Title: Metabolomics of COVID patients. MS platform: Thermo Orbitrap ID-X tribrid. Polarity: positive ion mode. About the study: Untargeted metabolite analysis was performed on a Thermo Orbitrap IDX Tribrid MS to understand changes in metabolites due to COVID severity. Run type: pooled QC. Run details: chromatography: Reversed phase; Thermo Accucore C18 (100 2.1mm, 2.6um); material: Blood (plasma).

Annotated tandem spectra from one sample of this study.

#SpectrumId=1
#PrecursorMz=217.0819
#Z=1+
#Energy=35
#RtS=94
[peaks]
m/z 56.050: 0.61 C3H6N+, m/z 58.065: 0.08 C3H8N+, m/z 70.065: 0.09 C4H8N+, m/z 72.081: 0.06 C4H10N+, m/z 74.060: 0.10 C3H8NO+, m/z 84.081: 0.05 C5H10N+,
m/z 97.076: 0.04 C5H9N2+, m/z 102.055: 1.00 C4H8NO2+, m/z 116.071: 0.11 C5H10NO2+, m/z 130.050: 0.23 C5H8NO3+ (C3H5NO2 lost), m/z 143.081: 0.24 C6H11N2O2+ (C2H2O3 lost), m/z 157.097: 0.05,
m/z 189.087: 0.39 C7H13N2O4+ (CO lost)
END
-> Ion C8H13N2O5+, likely [M+H]+ of C8H12N2O5; structure open. Class: Carboxylic acids and derivatives. Estimated probability 0.80.
Ranked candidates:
  2-[4-(carboxymethyl)-3-oxopiperazin-1-yl]acetic acid, O=C(O)CN1CCN(CC(=O)O)C(=O)C1 as [M+H]+ (0.29)
  Ethylenediaminetriacetic acid, O=C(O)CNCCN(CC(=O)O)CC(=O)O as [M+H-H2O]+ (0.18)
  other (0.53)

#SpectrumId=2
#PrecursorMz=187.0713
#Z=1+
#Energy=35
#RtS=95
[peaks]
m/z 56.050: 0.12 C3H6N+, m/z 70.065: 0.16 C4H8N+, m/z 83.061: 0.12 C4H7N2+, m/z 84.045: 0.08 C4H6NO+, m/z 85.076: 0.06 C4H9N2+, m/z 97.076: 0.34 C5H9N2+ (C2H2O4 lost),
m/z 98.984: 0.09, m/z 102.055: 0.05 C4H8NO2+ (C3H3NO2 lost), m/z 130.050: 0.08 C5H8NO3+ (C2H3NO lost), m/z 131.082: 0.04 C5H11N2O2+ (C2O2 lost), m/z 140.995: 0.04, m/z 141.066: 0.04 C6H9N2O2+ (CH2O2 lost),
m/z 142.074: 0.10, m/z 187.071: 1.00 C7H11N2O4+ precursor
END
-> The ion is C7H11N2O4+. Class: Carboxylic acids and derivatives. Estimated probability 0.99.

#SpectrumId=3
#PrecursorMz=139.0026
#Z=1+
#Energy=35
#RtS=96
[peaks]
m/z 55.018: 0.11 C3H3O+ (C3O3 lost), m/z 56.965: 0.08, m/z 57.935: 0.05, m/z 58.943: 0.15, m/z 68.997: 1.00 C3HO2+ (C3H2O2 lost), m/z 75.946: 0.06,
m/z 76.954: 0.09, m/z 84.960: 0.47, m/z 93.058: 0.06, m/z 102.971: 0.05, m/z 111.008: 0.20 C5H3O3+ (CO lost), m/z 121.029: 0.07
END
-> The ion is C6H3O4+. Estimated probability 0.91.
Ranked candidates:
  2-hydroxy-6-oxopyran-4-carboxylic acid, O=C(O)c1cc(O)oc(=O)c1 as [M+H-H2O]+ (0.04)
  4-hydroxy-6-oxopyran-3-carboxylic acid, O=C(O)c1coc(=O)cc1O as [M+H-H2O]+ (0.03)
  3-hydroxy-7-oxabicyclo[4.1.0]hepta-1(6),3-diene-2,5-dione, O=c1cc(O)c(=O)c2oc1=2 as [M+H]+ (0.03)
  other (0.90)

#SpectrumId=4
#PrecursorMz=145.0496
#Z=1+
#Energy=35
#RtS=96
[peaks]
m/z 53.039: 0.20 C4H5+ (C2H4O4 lost), m/z 55.018: 0.20 C3H3O+ (C3H6O3 lost), m/z 56.965: 0.14, m/z 57.034: 0.12 C3H5O+ (C3H4O3 lost), m/z 58.065: 0.14, m/z 69.034: 0.16 C4H5O+ (C2H4O3 lost),
m/z 71.049: 0.42 C4H7O+ (C2H2O3 lost), m/z 81.034: 0.17 C5H5O+ (CH2O2 + H2O lost), m/z 83.013: 0.51 C4H3O2+ (C2H6O2 lost), m/z 84.960: 0.28, m/z 85.028: 0.25 C4H5O2+ (C2H4O2 lost), m/z 93.037: 0.16,
m/z 99.044: 1.00 C5H7O2+ (CH2O2 lost), m/z 127.039: 0.16 C6H7O3+ (H2O lost)
END
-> The ion is C6H9O4+. Estimated probability 1.00.

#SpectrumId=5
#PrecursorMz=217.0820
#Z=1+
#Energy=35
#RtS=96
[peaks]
m/z 56.050: 0.52 C3H6N+, m/z 58.065: 0.08 C3H8N+, m/z 70.065: 0.10 C4H8N+, m/z 72.081: 0.06 C4H10N+, m/z 74.060: 0.05 C3H8NO+, m/z 84.081: 0.04 C5H10N+,
m/z 102.055: 1.00 C4H8NO2+, m/z 114.055: 0.04 C5H8NO2+, m/z 116.071: 0.08 C5H10NO2+, m/z 130.050: 0.19 C5H8NO3+ (C3H5NO2 lost), m/z 143.081: 0.21 C6H11N2O2+ (C2H2O3 lost), m/z 171.076: 0.06 C7H11N2O3+ (CH2O2 lost),
m/z 189.087: 0.35 C7H13N2O4+ (CO lost), m/z 217.082: 0.04 C8H13N2O5+ precursor
END
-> Ion C8H13N2O5+, likely [M+H]+ of C8H12N2O5; structure open. Class: Carboxylic acids and derivatives. Estimated probability 0.81.
Ranked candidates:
  2-[4-(carboxymethyl)-3-oxopiperazin-1-yl]acetic acid, O=C(O)CN1CCN(CC(=O)O)C(=O)C1 as [M+H]+ (0.29)
  Ethylenediaminetriacetic acid, O=C(O)CNCCN(CC(=O)O)CC(=O)O as [M+H-H2O]+ (0.18)
  other (0.53)

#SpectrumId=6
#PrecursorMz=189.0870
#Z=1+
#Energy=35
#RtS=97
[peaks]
m/z 56.050: 0.37 C3H6N+, m/z 56.965: 0.10, m/z 58.065: 1.00 C3H8N+, m/z 70.065: 0.19 C4H8N+, m/z 88.076: 0.04 C4H10NO+, m/z 102.055: 0.38 C4H8NO2+ (C3H5NO2 lost),
m/z 116.071: 0.82 C5H10NO2+ (C2H3NO2 lost), m/z 132.066: 0.08 C5H10NO3+ (C2H3NO lost), m/z 145.097: 0.07 C6H13N2O2+ (CO2 lost), m/z 154.941: 0.05, m/z 160.060: 0.08 C6H10NO4+ (CH3N lost), m/z 173.092: 0.05
END
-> The ion is C7H13N2O4+. Estimated probability 0.98.

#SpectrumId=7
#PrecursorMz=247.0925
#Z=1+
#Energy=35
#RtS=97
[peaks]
m/z 56.050: 0.18 C3H6N+, m/z 60.044: 0.11 C2H6NO+, m/z 72.081: 0.06 C4H10N+, m/z 74.060: 0.29 C3H8NO+, m/z 84.045: 0.13 C4H6NO+, m/z 84.081: 0.43 C5H10N+,
m/z 86.060: 0.39 C4H8NO+, m/z 88.039: 0.20 C3H6NO2+, m/z 102.055: 0.30 C4H8NO2+, m/z 114.055: 0.29 C5H8NO2+, m/z 116.071: 0.10 C5H10NO2+, m/z 130.050: 0.08 C5H8NO3+,
m/z 132.066: 1.00 C5H10NO3+, m/z 160.061: 0.93 C6H10NO4+ (C3H5NO2 lost)
END
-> The ion is C9H15N2O6+. Class: Carboxylic acids and derivatives. Estimated probability 1.00.
Ranked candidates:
  O=C(O)CN(CO)CCN(CC(=O)O)CC(=O)O as [M+H-H2O]+ (0.17)
  C=[N+](CCN(CC(=O)O)CC(=O)O)CC(=O)O as [M]+ (0.06)
  other (0.77)

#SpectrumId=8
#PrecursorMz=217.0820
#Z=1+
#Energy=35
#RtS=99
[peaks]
m/z 56.050: 0.60 C3H6N+, m/z 58.065: 0.07 C3H8N+, m/z 70.065: 0.09 C4H8N+, m/z 72.081: 0.08 C4H10N+, m/z 74.060: 0.07 C3H8NO+, m/z 102.055: 1.00 C4H8NO2+,
m/z 116.071: 0.07 C5H10NO2+, m/z 130.050: 0.19 C5H8NO3+ (C3H5NO2 lost), m/z 143.081: 0.17 C6H11N2O2+ (C2H2O3 lost), m/z 171.076: 0.05 C7H11N2O3+ (CH2O2 lost), m/z 189.087: 0.38 C7H13N2O4+ (CO lost)
END
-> Ion C8H13N2O5+, likely [M+H]+ of C8H12N2O5; structure open. Class: Carboxylic acids and derivatives. Estimated probability 0.81.
Ranked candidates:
  2-[4-(carboxymethyl)-3-oxopiperazin-1-yl]acetic acid, O=C(O)CN1CCN(CC(=O)O)C(=O)C1 as [M+H]+ (0.29)
  Ethylenediaminetriacetic acid, O=C(O)CNCCN(CC(=O)O)CC(=O)O as [M+H-H2O]+ (0.18)
  other (0.53)
